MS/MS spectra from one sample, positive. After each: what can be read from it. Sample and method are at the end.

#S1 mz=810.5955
99.079 118 / 117.089 368 / 173.129 114 / 175.131 236 / 184.075 382 = C12H10NO+ / 207.998 474 / 233.175 362 = C12H25O4+ / 270.711 187 / 291.219 155 / 299.735 238 / 337.268 138 / 605.547 130 = C39H73O4+ / 629.548 126 = C41H73O4+ / 802.094 134 / 802.581 189 / 807.588 124 / 808.633 142 / 810.607 999 = C46H85NO8P+ precursor
ID: Level 3: PC 38:4 | C46H84NO8P | [M+H]+. Sum composition; the individual chains are not resolved. It comes off at 13.6 min.

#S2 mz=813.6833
184.072 999 = C5H15NO4P+ / 207.997 102 / 274.088 64 / 605.571 50 / 606.552 44 = C35H77NO4P+ / 627.537 46 / 629.544 64 / 813.680 298 = C47H94N2O6P+ precursor
ID: [M+H]+ of SM 42:2;O2, C47H93N2O6P (rule-based lipid annotation). It comes off at 9.8 min.

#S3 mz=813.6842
184.073 999 = C5H15NO4P+ / 185.075 79 / 207.996 90 / 813.683 271 = C47H94N2O6P+ precursor
ID: Lipid: SM 42:2;O2 (C47H93N2O6P, [M+H]+). Sum composition; the individual chains are not resolved. It comes off at 11.4 min.

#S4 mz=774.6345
184.073 999 = C5H15NO4P+ / 185.082 58 = C9H13O4+ / 281.076 49 = C10H18O7P+ / 339.290 87 = C21H39O3+ / 340.289 64 / 591.549 47 / 605.530 41 / 633.565 43 / 771.410 46 / 771.479 47 / 772.627 191 / 774.638 438 = C44H89NO7P+ precursor
ID: Lipid: PC O-36:1 (C44H88NO7P, [M+H]+). It comes off at 10.6 min.

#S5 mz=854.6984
184.072 999 = C5H15NO4P+ / 185.076 42 / 852.683 71 / 854.703 256 = C50H97NO7P+ precursor
ID: Lipid: PC O-42:3 (C50H96NO7P, [M+H]+). It comes off at 11.6 min.

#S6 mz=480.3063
268.998 43 / 282.201 42 / 337.258 49 / 339.290 999 = C21H39O3+ / 340.288 298 / 341.295 52 / 433.950 47 / 461.241 43 / 480.307 294 = C23H47NO7P+ precursor
ID: lysophosphatidylethanolamine; LPE 18:1; C23H46NO7P; [M+H]+. Double-bond position and branching are not determined. It comes off at 7.3 min.

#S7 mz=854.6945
184.072 999 = C5H15NO4P+ / 185.075 42 / 852.682 58 / 854.697 185 = C50H97NO7P+ precursor
ID: Lipid: PC O-42:3 (C50H96NO7P, [M+H]+). It comes off at 10.6 min.

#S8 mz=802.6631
184.073 999 = C5H15NO4P+ / 185.078 111 / 341.308 65 / 603.536 76 / 605.553 42 = C39H73O4+ / 619.533 172 / 620.529 71 / 621.551 44 = C36H78O5P+ / 800.660 161 / 802.668 210 = C46H93NO7P+ precursor
ID: Lipid: PC O-38:1 (C46H92NO7P, [M+H]+). It comes off at 11.8 min.

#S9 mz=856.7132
184.072 999 = C5H15NO4P+ / 185.076 66 / 854.695 179 / 856.718 190 = C50H99NO7P+ precursor
ID: Lipid: PC O-42:2 (C50H98NO7P, [M+H]+). Sum composition; the individual chains are not resolved. It comes off at 10.8 min.

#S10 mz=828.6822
184.073 999 = C5H15NO4P+ / 825.957 62 / 826.672 154 / 828.684 261 = C48H95NO7P+ precursor
ID: ether phosphatidylcholine; PC O-40:2; C48H94NO7P; [M+H]+. It comes off at 11.7 min.

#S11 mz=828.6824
184.072 999 = C5H15NO4P+ / 185.081 62 = C9H13O4+ / 826.667 156 / 828.687 201 = C48H95NO7P+ precursor
ID: Lipid: PC O-40:2 (C48H94NO7P, [M+H]+). It comes off at 10.9 min.

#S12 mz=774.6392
101.067 50 / 117.092 336 = C6H13O2+ / 174.119 48 / 175.131 86 = C9H19O3+ / 184.072 999 = C5H15NO4P+ / 213.167 48 / 233.174 179 = C12H25O4+ / 270.712 70 / 291.214 59 / 355.089 48 / 407.304 86 / 591.528 99 = C38H71O4+ / 592.541 58 / 605.556 80 = C36H78O4P+ / 631.567 86 = C41H75O4+ / 632.587 57 / 772.598 190 / 774.639 390 = C44H89NO7P+ precursor
ID: [M+H]+ of PC O-36:1, C44H88NO7P (rule-based lipid annotation). Only the total of carbons and double bonds is known. It comes off at 12.2 min.

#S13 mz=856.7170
184.073 999 = C5H15NO4P+ / 185.073 41 / 854.698 147 / 856.713 128 = C50H99NO7P+ precursor
ID: [M+H]+ of PC O-42:2, C50H98NO7P (rule-based lipid annotation). Only the total of carbons and double bonds is known. It comes off at 12.0 min.

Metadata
Organism: Homo sapiens
Mass spectrometer: maXis
Sample: clinical group: cystic fibrosis; method: Bruker maXis Impact II, C18 reversed-phase LC-MS/MS; extract: ethyl acetate and methanol; material: sputum
Title: Longitudinal CF Sputum Samples
Tags: Cystic Fibrosis
